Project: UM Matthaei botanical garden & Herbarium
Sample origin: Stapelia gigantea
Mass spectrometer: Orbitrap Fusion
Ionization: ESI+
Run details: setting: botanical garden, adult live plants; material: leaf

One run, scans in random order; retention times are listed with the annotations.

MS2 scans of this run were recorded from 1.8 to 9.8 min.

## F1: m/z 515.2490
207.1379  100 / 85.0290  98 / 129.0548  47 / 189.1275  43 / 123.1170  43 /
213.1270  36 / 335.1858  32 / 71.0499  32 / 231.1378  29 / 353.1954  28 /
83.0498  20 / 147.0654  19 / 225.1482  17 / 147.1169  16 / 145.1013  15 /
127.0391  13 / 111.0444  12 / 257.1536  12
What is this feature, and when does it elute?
The ion is C25H39O11+. Elutes at 3.9 min.
Peak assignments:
- 353.1954 = C19H29O6+ (C6H10O5 lost)
- 335.1858 = C19H27O5+ (C6H12O6 lost)
- 257.1536 = C17H21O2+
- 231.1378 = C15H19O2+
- 225.1482 = C13H21O3+
- 213.1270 = C15H17O+
- 207.1379 = C13H19O2+
- 189.1275 = C13H17O+
- 147.1169 = C11H15+
- 147.0654 = C6H11O4+
- 145.1013 = C11H13+
- 129.0548 = C6H9O3+
- 127.0391 = C6H7O3+
- 123.1170 = C9H15+
- 111.0444 = C6H7O2+
- 85.0290 = C4H5O2+
- 83.0498 = C5H7O+
- 71.0499 = C4H7O+

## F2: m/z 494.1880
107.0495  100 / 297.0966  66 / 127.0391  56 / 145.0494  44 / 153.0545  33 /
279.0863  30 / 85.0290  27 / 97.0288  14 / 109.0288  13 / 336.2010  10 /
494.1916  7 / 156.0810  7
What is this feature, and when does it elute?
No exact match. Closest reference: 6-O-(Phenylacetyl)-alpha-D-glucopyranosyl alpha-D-glucopyranoside, O=C(Cc1ccccc1)OCC1OC(OC2OC(CO)C(O)C(O)C2O)C(O)C(O)C1O ([M+NH4]+ 478.1919), shifted by +15.9949 (+O). 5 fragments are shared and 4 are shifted. That gives C20H28O13 ([M+NH4]+). Likely change: an extra oxygen (hydroxylated or oxidized form). Elutes at 1.9 min.
Peak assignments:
- 494.1916 = C20H32NO13+ (precursor)
- 297.0966 = C14H17O7+ (C6H15NO6 lost)
- 156.0810 = C11H10N+
- 153.0545 = C8H9O3+
- 145.0494 = C6H9O4+
- 127.0391 = C6H7O3+
- 109.0288 = C6H5O2+
- 107.0495 = C7H7O+
- 97.0288 = C5H5O2+
- 85.0290 = C4H5O2+

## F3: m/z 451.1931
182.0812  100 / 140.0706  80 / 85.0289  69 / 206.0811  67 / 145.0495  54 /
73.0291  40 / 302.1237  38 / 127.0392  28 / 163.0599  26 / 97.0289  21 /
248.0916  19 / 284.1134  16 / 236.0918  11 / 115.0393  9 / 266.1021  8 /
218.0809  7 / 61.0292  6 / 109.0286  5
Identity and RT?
C18H31N2O11+; most likely C18H27NO11 as [M+NH4]+. No structure assigned. Elutes at 3.5 min.
Peak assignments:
- 302.1237 = C13H20NO7+ (C5H11NO4 lost)
- 284.1134 = C13H18NO6+ (C5H13NO5 lost)
- 248.0916 = C13H14NO4+
- 236.0918 = C12H14NO4+
- 218.0809 = C12H12NO3+
- 206.0811 = C11H12NO3+
- 182.0812 = C9H12NO3+
- 163.0599 = C6H11O5+
- 145.0495 = C6H9O4+
- 140.0706 = C7H10NO2+
- 127.0392 = C6H7O3+
- 115.0393 = C5H7O3+
- 109.0286 = C6H5O2+
- 97.0289 = C5H5O2+
- 85.0289 = C4H5O2+
- 73.0291 = C3H5O2+
- 61.0292 = C2H5O2+

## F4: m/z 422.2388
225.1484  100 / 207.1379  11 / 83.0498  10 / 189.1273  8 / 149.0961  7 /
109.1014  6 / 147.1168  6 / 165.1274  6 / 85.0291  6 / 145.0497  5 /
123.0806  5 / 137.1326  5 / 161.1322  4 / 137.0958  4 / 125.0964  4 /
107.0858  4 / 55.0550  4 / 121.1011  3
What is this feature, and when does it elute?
C19H36NO9+; most likely C19H32O9 as [M+NH4]+. No structure assigned. Elutes at 2.9 min.
Peak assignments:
- 225.1484 = C13H21O3+ (C6H15NO6 lost)
- 207.1379 = C13H19O2+
- 189.1273 = C13H17O+
- 165.1274 = C11H17O+
- 161.1322 = C12H17+
- 149.0961 = C10H13O+
- 147.1168 = C11H15+
- 145.0497 = C6H9O4+
- 137.1326 = C10H17+
- 137.0958 = C9H13O+
- 125.0964 = C8H13O+
- 123.0806 = C8H11O+
- 109.1014 = C8H13+
- 85.0291 = C4H5O2+
- 83.0498 = C5H7O+

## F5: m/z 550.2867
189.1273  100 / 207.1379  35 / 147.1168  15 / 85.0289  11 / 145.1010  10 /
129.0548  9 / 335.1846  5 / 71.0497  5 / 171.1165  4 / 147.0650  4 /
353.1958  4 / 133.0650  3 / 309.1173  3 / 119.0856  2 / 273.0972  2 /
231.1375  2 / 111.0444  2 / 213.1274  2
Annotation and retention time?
C25H44NO12+; most likely C25H40O12 as [M+NH4]+. No structure assigned. Elutes at 3.9 min.
Peak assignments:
- 207.1379 = C13H19O2+
- 189.1273 = C13H17O+
- 147.1168 = C11H15+
- 145.1010 = C11H13+
- 129.0548 = C6H9O3+
- 85.0289 = C4H5O2+
- 71.0497 = C4H7O+

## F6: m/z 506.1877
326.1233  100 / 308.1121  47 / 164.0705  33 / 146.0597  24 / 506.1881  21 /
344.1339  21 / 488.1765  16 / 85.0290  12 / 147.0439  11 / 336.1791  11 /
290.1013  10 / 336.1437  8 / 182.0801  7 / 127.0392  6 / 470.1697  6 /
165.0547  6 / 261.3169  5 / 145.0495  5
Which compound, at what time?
The ion is C21H32NO13+. Elutes at 2.0 min.
Peak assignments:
- 506.1881 = C21H32NO13+ (precursor)
- 488.1765 = C21H30NO12+ (H2O lost)
- 344.1339 = C15H22NO8+ (C6H10O5 lost)
- 336.1791 = C18H26NO5+ (C3H6O8 lost)
- 336.1437 = C17H22NO6+ (C4H10O7 lost)
- 326.1233 = C15H20NO7+ (C6H12O6 lost)
- 308.1121 = C15H18NO6+ (C6H14O7 lost)
- 290.1013 = C12H18O8+•
- 165.0547 = C9H9O3+
- 164.0705 = C9H10NO2+
- 147.0439 = C9H7O2+
- 146.0597 = C9H8NO+
- 145.0495 = C6H9O4+
- 127.0392 = C6H7O3+
- 85.0290 = C4H5O2+

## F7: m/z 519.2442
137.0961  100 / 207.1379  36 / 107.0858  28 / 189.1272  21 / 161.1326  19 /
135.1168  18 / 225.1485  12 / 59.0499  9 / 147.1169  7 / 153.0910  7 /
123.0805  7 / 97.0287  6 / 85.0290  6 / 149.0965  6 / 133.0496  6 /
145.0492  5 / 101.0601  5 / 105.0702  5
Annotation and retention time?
The ion is C24H39O12+. Elutes at 3.9 min.
Peak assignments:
- 225.1485 = C13H21O3+
- 207.1379 = C13H19O2+
- 189.1272 = C13H17O+
- 161.1326 = C12H17+
- 153.0910 = C9H13O2+
- 149.0965 = C10H13O+
- 147.1169 = C11H15+
- 145.0492 = C6H9O4+
- 137.0961 = C9H13O+
- 135.1168 = C10H15+
- 133.0496 = C5H9O4+
- 123.0805 = C8H11O+
- 107.0858 = C8H11+
- 105.0702 = C8H9+
- 101.0601 = C5H9O2+
- 97.0287 = C5H5O2+
- 85.0290 = C4H5O2+
- 59.0499 = C3H7O+

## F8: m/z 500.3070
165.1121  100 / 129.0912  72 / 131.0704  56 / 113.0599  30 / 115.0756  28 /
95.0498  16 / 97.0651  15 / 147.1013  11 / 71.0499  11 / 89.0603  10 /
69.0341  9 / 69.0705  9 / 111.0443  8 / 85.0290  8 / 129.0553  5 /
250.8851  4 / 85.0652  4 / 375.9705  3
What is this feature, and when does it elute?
C22H46NO11+; most likely C22H42O11 as [M+NH4]+. No structure assigned. Elutes at 3.4 min.
Peak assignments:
- 165.1121 = C7H17O4+
- 147.1013 = C7H15O3+
- 131.0704 = C6H11O3+
- 129.0912 = C7H13O2+
- 129.0553 = C6H9O3+
- 115.0756 = C6H11O2+
- 113.0599 = C6H9O2+
- 111.0443 = C6H7O2+
- 97.0651 = C6H9O+
- 95.0498 = C6H7O+
- 89.0603 = C4H9O2+
- 85.0290 = C4H5O2+
- 71.0499 = C4H7O+
- 69.0705 = C5H9+
- 69.0341 = C4H5O+

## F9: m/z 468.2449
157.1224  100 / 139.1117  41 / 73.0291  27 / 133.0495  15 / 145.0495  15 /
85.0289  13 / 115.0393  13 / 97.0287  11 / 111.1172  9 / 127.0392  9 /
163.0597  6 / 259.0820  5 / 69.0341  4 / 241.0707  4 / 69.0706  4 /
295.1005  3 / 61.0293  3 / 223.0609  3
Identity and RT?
C20H38NO11+; most likely C20H34O11 as [M+NH4]+. No structure assigned. Elutes at 3.8 min.
Peak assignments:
- 241.0707 = C11H13O6+
- 163.0597 = C6H11O5+
- 157.1224 = C9H17O2+
- 145.0495 = C6H9O4+
- 139.1117 = C9H15O+
- 133.0495 = C5H9O4+
- 127.0392 = C6H7O3+
- 115.0393 = C5H7O3+
- 111.1172 = C8H15+
- 97.0287 = C5H5O2+
- 85.0289 = C4H5O2+
- 73.0291 = C3H5O2+
- 69.0341 = C4H5O+

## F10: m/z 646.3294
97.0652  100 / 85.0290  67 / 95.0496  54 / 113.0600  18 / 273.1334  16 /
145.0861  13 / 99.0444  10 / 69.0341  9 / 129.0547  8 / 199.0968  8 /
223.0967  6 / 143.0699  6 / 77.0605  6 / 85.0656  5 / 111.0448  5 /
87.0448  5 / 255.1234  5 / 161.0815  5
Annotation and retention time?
C27H52NO16+; most likely C27H48O16 as [M+NH4]+. No structure assigned. Likely class: Organooxygen compounds. Elutes at 3.4 min.
Peak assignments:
- 273.1334 = C13H21O6+
- 255.1234 = C13H19O5+
- 223.0967 = C12H15O4+
- 199.0968 = C10H15O4+
- 161.0815 = C7H13O4+
- 145.0861 = C7H13O3+
- 143.0699 = C7H11O3+
- 129.0547 = C6H9O3+
- 113.0600 = C6H9O2+
- 111.0448 = C6H7O2+
- 99.0444 = C5H7O2+
- 97.0652 = C6H9O+
- 95.0496 = C6H7O+
- 87.0448 = C4H7O2+
- 85.0656 = C5H9O+
- 85.0290 = C4H5O2+
- 77.0605 = C3H9O2+
- 69.0341 = C4H5O+
Candidates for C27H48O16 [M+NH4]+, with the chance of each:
- 0.38 COC1CC(O)OC(C)C1OC1CC(OC)C(OC2OC(C)C(OC3OC(CO)C(O)C(O)C3O)C(OC)C2O)C(C)O1
- 0.62 something else

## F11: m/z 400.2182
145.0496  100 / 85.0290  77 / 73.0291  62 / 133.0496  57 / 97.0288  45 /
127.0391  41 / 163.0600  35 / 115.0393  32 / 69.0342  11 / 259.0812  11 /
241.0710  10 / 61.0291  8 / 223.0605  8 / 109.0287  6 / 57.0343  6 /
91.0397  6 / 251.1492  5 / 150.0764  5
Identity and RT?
C16H34NO10+; most likely C16H30O10 as [M+NH4]+. No structure assigned. Likely class: Fatty Acyls. Elutes at 4.0 min.
Peak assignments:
- 251.1492 = C11H23O6+ (C5H11NO4 lost)
- 163.0600 = C6H11O5+
- 150.0764 = C5H12NO4+
- 145.0496 = C6H9O4+
- 133.0496 = C5H9O4+
- 127.0391 = C6H7O3+
- 115.0393 = C5H7O3+
- 109.0287 = C6H5O2+
- 97.0288 = C5H5O2+
- 91.0397 = C3H7O3+
- 85.0290 = C4H5O2+
- 73.0291 = C3H5O2+
- 69.0342 = C4H5O+
- 61.0291 = C2H5O2+
- 57.0343 = C3H5O+
Candidates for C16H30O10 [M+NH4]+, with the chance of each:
- 0.10 CC(C)CCOC1OC(COC2OCC(O)C(O)C2O)C(O)C(O)C1O
- 0.08 CCCCCOC1OC(COC2OCC(O)C(O)C2O)C(O)C(O)C1O (in silico)
- 0.82 something else

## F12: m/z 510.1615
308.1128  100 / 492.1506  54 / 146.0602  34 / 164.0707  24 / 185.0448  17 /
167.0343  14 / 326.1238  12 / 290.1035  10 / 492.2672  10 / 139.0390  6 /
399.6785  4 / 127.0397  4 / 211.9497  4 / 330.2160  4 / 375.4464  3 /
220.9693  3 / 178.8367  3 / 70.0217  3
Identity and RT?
The ion is best explained as C23H28NO12+. Elutes at 3.9 min.
Peak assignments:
- 492.1506 = C23H26NO11+ (H2O lost)
- 326.1238 = C15H20NO7+ (C8H8O5 lost)
- 308.1128 = C15H18NO6+
- 290.1035 = C15H16NO5+
- 185.0448 = C8H9O5+
- 167.0343 = C8H7O4+
- 164.0707 = C9H10NO2+
- 146.0602 = C9H8NO+
- 139.0390 = C7H7O3+

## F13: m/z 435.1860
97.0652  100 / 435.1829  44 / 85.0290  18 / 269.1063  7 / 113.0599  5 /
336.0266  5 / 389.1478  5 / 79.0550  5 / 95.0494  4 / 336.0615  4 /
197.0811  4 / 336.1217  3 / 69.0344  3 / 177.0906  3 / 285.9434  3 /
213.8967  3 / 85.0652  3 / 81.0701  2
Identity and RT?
Formula C19H30O11 ([M+H]+), rings plus double bonds: 5. No structure assigned. Elutes at 3.4 min.
Peak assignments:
- 435.1829 = C19H31O11+ (precursor)
- 113.0599 = C6H9O2+
- 97.0652 = C6H9O+
- 85.0290 = C4H5O2+
- 79.0550 = C6H7+

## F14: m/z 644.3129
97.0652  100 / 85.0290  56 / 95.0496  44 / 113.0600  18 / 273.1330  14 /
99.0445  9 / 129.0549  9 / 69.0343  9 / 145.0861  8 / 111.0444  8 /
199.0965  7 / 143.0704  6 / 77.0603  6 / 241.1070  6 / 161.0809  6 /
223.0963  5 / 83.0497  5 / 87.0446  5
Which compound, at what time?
C27H50NO16+; most likely C27H46O16 as [M+NH4]+. No structure assigned. Elutes at 4.0 min.
Peak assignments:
- 273.1330 = C13H21O6+
- 241.1070 = C12H17O5+
- 223.0963 = C12H15O4+
- 199.0965 = C10H15O4+
- 161.0809 = C7H13O4+
- 145.0861 = C7H13O3+
- 143.0704 = C7H11O3+
- 129.0549 = C6H9O3+
- 113.0600 = C6H9O2+
- 111.0444 = C6H7O2+
- 99.0445 = C5H7O2+
- 97.0652 = C6H9O+
- 95.0496 = C6H7O+
- 87.0446 = C4H7O2+
- 85.0290 = C4H5O2+
- 83.0497 = C5H7O+
- 77.0603 = C3H9O2+
- 69.0343 = C4H5O+

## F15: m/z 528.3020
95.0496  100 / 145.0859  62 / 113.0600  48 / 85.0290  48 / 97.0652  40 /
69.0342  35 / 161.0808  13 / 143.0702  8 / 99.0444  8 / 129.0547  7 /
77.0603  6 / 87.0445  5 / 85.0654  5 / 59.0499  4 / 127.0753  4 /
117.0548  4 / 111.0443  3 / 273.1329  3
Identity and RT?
C23H46NO12+; most likely C23H42O12 as [M+NH4]+. No structure assigned. Elutes at 3.9 min.
Peak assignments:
- 161.0808 = C7H13O4+
- 145.0859 = C7H13O3+
- 143.0702 = C7H11O3+
- 129.0547 = C6H9O3+
- 113.0600 = C6H9O2+
- 99.0444 = C5H7O2+
- 97.0652 = C6H9O+
- 95.0496 = C6H7O+
- 87.0445 = C4H7O2+
- 85.0654 = C5H9O+
- 85.0290 = C4H5O2+
- 77.0603 = C3H9O2+
- 69.0342 = C4H5O+
- 59.0499 = C3H7O+

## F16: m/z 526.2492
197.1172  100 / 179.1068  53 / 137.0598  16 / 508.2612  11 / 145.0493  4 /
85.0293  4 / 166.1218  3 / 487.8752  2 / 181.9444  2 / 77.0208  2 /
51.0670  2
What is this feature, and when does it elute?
C22H40NO13+; most likely C22H36O13 as [M+NH4]+. No structure assigned. Elutes at 3.7 min.
Peak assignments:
- 197.1172 = C11H17O3+
- 179.1068 = C11H15O2+
- 137.0598 = C8H9O2+

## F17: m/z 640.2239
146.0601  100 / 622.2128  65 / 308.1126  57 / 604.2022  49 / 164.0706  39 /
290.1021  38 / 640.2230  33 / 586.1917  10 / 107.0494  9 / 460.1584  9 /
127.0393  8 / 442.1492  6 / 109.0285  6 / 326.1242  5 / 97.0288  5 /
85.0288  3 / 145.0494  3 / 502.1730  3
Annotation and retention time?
The ion is C29H38NO15+. Elutes at 3.9 min.
Peak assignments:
- 640.2230 = C29H38NO15+ (precursor)
- 622.2128 = C29H36NO14+ (H2O lost)
- 604.2022 = C29H34NO13+ (2 H2O lost)
- 586.1917 = C29H32NO12+ (3 H2O lost)
- 442.1492 = C23H24NO8+ (C6H14O7 lost)
- 326.1242 = C15H20NO7+
- 308.1126 = C15H18NO6+
- 290.1021 = C15H16NO5+
- 164.0706 = C9H10NO2+
- 146.0601 = C9H8NO+
- 127.0393 = C6H7O3+
- 109.0285 = C6H5O2+
- 107.0494 = C7H7O+
- 97.0288 = C5H5O2+

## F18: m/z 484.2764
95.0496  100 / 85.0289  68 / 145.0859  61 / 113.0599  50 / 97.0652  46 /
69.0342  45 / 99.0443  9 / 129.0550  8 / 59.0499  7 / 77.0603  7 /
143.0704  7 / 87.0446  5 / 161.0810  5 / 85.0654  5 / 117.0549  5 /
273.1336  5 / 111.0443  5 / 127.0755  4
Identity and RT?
C21H42NO11+; most likely C21H38O11 as [M+NH4]+. No structure assigned. Likely class: Organooxygen compounds. Elutes at 3.9 min.
Peak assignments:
- 161.0810 = C7H13O4+
- 145.0859 = C7H13O3+
- 143.0704 = C7H11O3+
- 129.0550 = C6H9O3+
- 127.0755 = C7H11O2+
- 117.0549 = C5H9O3+
- 113.0599 = C6H9O2+
- 111.0443 = C6H7O2+
- 99.0443 = C5H7O2+
- 97.0652 = C6H9O+
- 95.0496 = C6H7O+
- 87.0446 = C4H7O2+
- 85.0654 = C5H9O+
- 85.0289 = C4H5O2+
- 77.0603 = C3H9O2+
- 69.0342 = C4H5O+
- 59.0499 = C3H7O+
